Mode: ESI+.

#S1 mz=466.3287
294.314 100 C20H40N+
312.326 32 C20H42NO+
295.319 29
155.009 11 C3H8O5P+
466.330 10 C23H49NO6P+ (precursor)
313.328 7
296.324 6
104.107 4
Identity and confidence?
Likely formula C23H48NO6P ([M+H]+, ion C23H49NO6P+). Class: Glycerophospholipids. Eluted at 9.6 min.
Chance of each structure for C23H48NO6P [M+H]+: CCCCCCCCC=CCCCCCCCCNCCOP(=O)(O)OCC(O)CO (in silico): 9% | none of these: 91%

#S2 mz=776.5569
385.273 100 C25H37O3+
184.073 39 C5H15NO4P+
386.274 32
392.292 28
637.550 21 C43H73O3+
597.475 16
387.279 14
390.270 13
119.081 13
293.216 12
774.547 11
636.519 11
185.077 10
294.302 10
635.532 10
133.100 10 C10H13+
141.074 9
774.503 9
Annotation?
Ion formula C45H79NO7P+; adduct and structure open. Class: Glycerophospholipids. Eluted at 13.6 min.

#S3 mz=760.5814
184.071 100 C9H12O4+•
110.072 20
185.073 16
760.578 15 C42H83NO8P+ (precursor)
125.003 14
184.110 10 C6H19NO3P+
427.236 10
528.292 10
550.033 10
433.073 9
257.188 9 C18H25O+
564.343 9
585.082 9
330.840 8
120.082 8
256.148 8
502.954 8
540.631 8
Annotation?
[M+H]+ of PC 34:1, C42H82NO8P (rule-based lipid annotation). Eluted at 10.0 min.

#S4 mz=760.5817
184.072 100 C5H15NO4P+
760.573 12 C42H83NO8P+ (precursor)
120.080 11 C8H10N+
186.117 10
726.698 9
133.061 8
533.239 8
487.063 8
400.183 8
185.073 8
634.343 8
691.343 8
242.186 7
249.095 7
519.332 7
521.898 7
597.057 7
682.388 7
What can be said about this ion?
Lipid: PC 34:1 (C42H82NO8P, [M+H]+). Eluted at 10.1 min.

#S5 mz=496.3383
184.072 100 C5H15NO4P+
124.996 25
104.107 23 C5H14NO+
313.273 23 C19H37O3+
496.338 19 C24H51NO7P+ (precursor)
185.074 15
354.320 13
315.287 13 C19H39O3+
433.256 12
155.009 12 C3H8O5P+
98.985 11
322.314 11
141.066 11
324.216 11
367.404 11
207.137 10 C13H19O2+
314.276 10
114.024 10
What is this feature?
Fragments are those of a lysophosphatidylcholine. Mass fits LPC 16:0, C24H50NO7P, as [M+H]+. Branching and the place of the chain on the backbone are not determined. Eluted at 9.2 min.

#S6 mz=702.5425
339.288 100 C21H39O3+
340.294 47
279.266 23 C19H35O+
313.272 23 C19H37O3+
266.278 20
560.508 20
184.071 19 C5H15NO4P+
149.127 18
107.086 18
438.306 17
364.260 17
139.111 13 C9H15O+
247.238 12
311.257 12 C19H35O3+
561.527 11
646.946 11
563.539 11 C37H71O3+
562.502 11
What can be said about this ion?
Ion formula C39H77NO7P+; adduct and structure open. Class: Glycerophospholipids. Eluted at 13.7 min.

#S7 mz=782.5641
184.073 100
146.981 82 C2H5NaO4P+
599.498 71
723.492 61 C39H73NaO8P+ (C3H9N lost)
782.563 60 C42H82NNaO8P+ (precursor)
577.515 39
724.494 27
600.498 25
164.991 18 C2H7NaO5P+
578.526 17
597.472 16
598.482 13
504.327 13
780.560 12
441.238 10 C21H39NaO6P+
772.929 10
601.512 10 C37H70NaO4+
722.480 9
Best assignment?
Ion formula C42H82NNaO8P+; adduct and structure open. Class: Glycerophospholipids. Eluted at 11.5 min.

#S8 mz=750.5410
361.272 100 C23H37O3+
184.072 35 C5H15NO4P+
385.276 30 C28H35N+•
390.278 28 C27H36NO+
362.273 22
387.285 21
133.100 18 C10H13+
131.083 18
203.180 17
611.540 17 C41H71O3+
609.523 14 C41H69O3+
386.277 13
161.129 12
119.083 11
185.129 11
245.190 11 C17H25O+
330.283 10
364.258 10 C18H39NO4P+
Which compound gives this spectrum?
Ion formula C43H77NO7P+; adduct and structure open. Class: Glycerophospholipids. Eluted at 13.4 min.

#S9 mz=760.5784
184.072 100 C5H15NO4P+
129.104 19
489.997 12
590.602 11
319.108 11 C17H20O4P+
708.937 11
518.725 10
439.695 10
552.276 10
237.133 10
338.170 10 C14H29NO6P+
485.715 10
274.112 10
381.118 10
536.378 10
586.166 10
380.217 10 C17H35NO6P+
404.154 10
Annotation?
Level 3: PC 34:1 | C42H82NO8P | [M+H]+. Eluted at 9.8 min.

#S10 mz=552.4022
184.073 100 C5H15NO4P+
369.335 39 C23H45O3+
104.108 31
552.404 12 C28H59NO7P+ (precursor)
286.918 12
382.336 11
345.304 11
291.942 10
309.091 10
404.354 10
155.010 10 C3H8O5P+
125.001 9
462.246 9
354.960 9
343.196 9
328.920 9
435.873 9
475.315 9 C25H48O6P+ (C3H11NO lost)
Annotation?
[M+H]+ of LPC 20:0, C28H58NO7P (rule-based lipid annotation). Eluted at 10.2 min.

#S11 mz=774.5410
184.073 100 C5H15NO4P+
385.271 75
292.299 18 C20H38N+
386.271 18
391.275 16
390.277 15 C27H36NO+
635.541 13
772.609 12
117.087 9
104.104 9
109.101 9 C8H13+
133.104 9
209.131 9 C16H17+
771.568 9
93.071 8
143.080 8
216.923 8
161.098 8
Annotation?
Ion formula C45H77NO7P+; adduct and structure open. Class: Glycerophospholipids. Eluted at 13.3 min.

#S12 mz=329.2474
329.246 100 C22H33O2+ (precursor)
145.101 66 C11H13+
131.086 62 C10H11+
133.101 59 C10H13+
147.116 58 C11H15+
187.147 50 C14H19+
107.085 49 C8H11+
159.117 45 C12H15+
173.131 42 C13H17+
185.132 36 C14H17+
161.131 34 C12H17+
119.085 34 C9H11+
171.116 34 C13H15+
149.131 32 C11H17+
117.071 32
311.233 30
93.068 29
109.102 28 C8H13+
What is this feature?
Tentative: FA 22:6 (C22H32O2, [M+H]+). Eluted at 10.8 min.

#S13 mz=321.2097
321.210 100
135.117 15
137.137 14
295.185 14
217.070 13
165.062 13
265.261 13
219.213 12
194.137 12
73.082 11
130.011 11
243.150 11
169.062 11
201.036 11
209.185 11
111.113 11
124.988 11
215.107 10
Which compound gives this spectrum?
No annotation. Eluted at 11.5 min.

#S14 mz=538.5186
264.268 100 C18H34N+
282.279 38 C18H36NO+
252.269 19 C17H34N+
265.273 17
256.263 16 C16H34NO+
266.279 13
522.523 9
253.270 8
523.521 8
520.505 8 C34H66NO2+ (H2O lost)
284.290 7
504.490 7
243.842 6
97.106 5
284.815 5
128.155 5
Identity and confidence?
ceramide; Cer 18:1;O2/16:0; C34H67NO3; [M+H]+. Eluted at 13.9 min.

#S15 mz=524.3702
184.073 100 C5H15NO4P+
341.304 27 C21H41O3+
524.370 18 C26H55NO7P+ (precursor)
104.106 17 C5H14NO+
185.075 6
124.999 5 C2H6O4P+
155.009 4 C3H8O5P+
What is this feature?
Fragments are those of a lysophosphatidylcholine. Mass fits LPC 18:0, C26H54NO7P, as [M+H]+. Eluted at 9.4 min.

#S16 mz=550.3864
184.073 100 C5H15NO4P+
104.107 24 C5H14NO+
550.387 17 C28H57NO7P+ (precursor)
532.367 9
461.259 7
124.998 7
185.076 6
207.996 5
367.319 5 C23H43O3+
342.306 5
488.286 4
What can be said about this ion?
Level 3: LPC 20:1 | C28H56NO7P | [M+H]+. Eluted at 9.6 min.

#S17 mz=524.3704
184.073 100 C5H15NO4P+
341.304 24 C21H41O3+
524.369 17 C26H55NO7P+ (precursor)
104.106 14 C5H14NO+
185.077 6
124.999 6 C2H6O4P+
342.306 5
506.357 4 C26H53NO6P+ (H2O lost)
Which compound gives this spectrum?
lysophosphatidylcholine; LPC 18:0; C26H54NO7P; [M+H]+. Eluted at 9.4 min.

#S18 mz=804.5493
184.073 100
804.554 36 C44H80NNaO8P+ (precursor)
621.487 34 C41H65O4+
745.474 25 C41H71NaO8P+ (C3H9N lost)
146.982 22
622.487 22
746.474 13
599.500 11
600.508 7
489.232 7
119.085 6 C9H11+
759.515 6
625.523 6
713.476 5
185.073 5
747.476 5
603.528 5 C37H72NaO4+
619.466 4
Best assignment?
Ion formula C44H80NNaO8P+; adduct and structure open. Class: Glycerophospholipids. Eluted at 13.3 min.

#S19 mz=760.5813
184.071 100 C9H12O4+•
185.075 28
110.070 13
467.266 12
120.078 10
109.080 9
642.630 9
216.134 9
443.334 9
577.300 9
622.533 9
102.052 8
614.390 8
162.086 8
619.686 8
337.165 8
561.481 8
201.123 8
What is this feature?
phosphatidylcholine; PC 34:1; C42H82NO8P; [M+H]+. Only the total of carbons and double bonds is known. Eluted at 9.7 min.

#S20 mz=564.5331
264.268 100 C18H34N+
282.279 28
265.273 24
252.270 13
262.248 7
283.284 4
546.513 4
Which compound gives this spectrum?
Cer 18:1;O2/18:1, C36H69NO3, [M+H]+; ceramide by its class-specific fragments. Eluted at 13.8 min.

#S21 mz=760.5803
184.073 100 C5H15NO4P+
250.154 13 C11H25NO3P+
530.540 13
674.399 12
521.261 12
199.106 12
362.890 12
284.919 12
753.318 12
501.309 12
504.269 12
510.269 11
539.212 11
214.156 11
522.284 11
745.364 11
229.111 11
574.864 11
Annotation?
Lipid: PC 34:1 (C42H82NO8P, [M+H]+). Only the total of carbons and double bonds is known. Eluted at 9.6 min.

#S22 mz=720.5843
184.074 100
185.077 13
361.271 13 C23H37O3+
264.267 12 C18H34N+
204.095 9
265.270 8
539.527 8
434.283 7
283.285 7
290.730 7
215.139 7
393.313 7
446.091 7
537.514 7
125.005 7
252.272 7
519.151 7
300.285 6
What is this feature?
ether phosphatidylcholine; PC O-32:0; C40H82NO7P; [M+H]+. Eluted at 13.0 min.

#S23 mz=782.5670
184.073 100
782.561 17 C42H82NNaO8P+ (precursor)
146.981 15 C2H5NaO4P+
185.076 10
597.484 9
639.567 7 C41H76NaO3+
724.504 7
599.507 6
389.313 6
780.544 6
125.000 5
627.524 5
576.495 5
722.506 5 C39H74NNaO7P+ (C3H8O lost)
779.549 4
600.509 4
161.130 4
446.836 4
What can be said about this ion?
Ion formula C42H82NNaO8P+; adduct and structure open. Class: Glycerophospholipids. Another ion of the same compound would help confirm this. Eluted at 13.9 min.

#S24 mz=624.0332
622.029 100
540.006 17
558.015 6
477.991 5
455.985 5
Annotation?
Unknown. Eluted at 12.4 min.

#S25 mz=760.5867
184.072 100 C5H15NO4P+
109.061 17
199.181 12
110.066 11
410.355 11
552.866 10
185.077 10
638.324 10
283.123 10
622.041 10
701.854 10
492.118 9
186.070 9
219.006 9
358.396 9
426.792 9
203.013 9
435.219 9
Identity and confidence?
[M+H]+ of PC 34:1, C42H82NO8P (rule-based lipid annotation). Eluted at 9.9 min.

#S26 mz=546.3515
487.279 100 C23H45NaO7P+ (C3H9N lost)
184.072 32
104.106 31 C5H14NO+
341.304 25 C21H41O3+
488.283 23
146.980 23 C2H5NaO4P+
461.260 21
546.346 18 C26H54NNaO7P+ (precursor)
477.225 10
342.305 10
443.249 9 C21H41NaO6P+
207.999 8
524.359 6
240.097 6
489.288 6
176.992 6 C3H7NaO5P+
195.009 5
506.352 4
What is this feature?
Tentative: LPC 18:0 (C26H54NO7P, [M+Na]+). (lysophosphatidylcholine). Eluted at 9.4 min.

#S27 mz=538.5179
264.267 100 C18H34N+
265.270 29
282.277 23 C18H36NO+
252.268 18 C17H34N+
256.264 7
266.269 5
253.271 4
283.282 4
Which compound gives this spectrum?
Level 3: Cer 18:1;O2/16:0 | C34H67NO3 | [M+H]+. Double-bond positions are not determined. Eluted at 13.7 min.

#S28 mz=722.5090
184.072 100 C5H15NO4P+
359.255 79 C23H35O3+
360.258 35
364.262 33 C25H34NO+
185.077 30
131.085 28 C10H11+
197.129 24 C8H22O3P+
279.265 22
121.102 18
145.102 18
579.539 16
266.286 14
119.085 14 C9H11+
542.482 14
581.486 13
513.809 13
583.507 13 C39H67O3+
183.123 12
Identity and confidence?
Ion formula C41H73NO7P+; adduct and structure open. Class: Glycerophospholipids. Eluted at 13.0 min.

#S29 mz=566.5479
264.267 100 C18H34N+
282.280 15
265.269 15
252.265 10
548.539 6 C36H70NO2+ (H2O lost)
Best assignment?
Cer 18:1;O2/18:0, C36H71NO3, [M+H]+; ceramide by its class-specific fragments. Eluted at 14.1 min.

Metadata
Organism: Mus musculus
Acquired on: maXis
Preparation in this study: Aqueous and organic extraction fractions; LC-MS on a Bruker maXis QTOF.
Extract: aqueous
Title: Mouse dataset
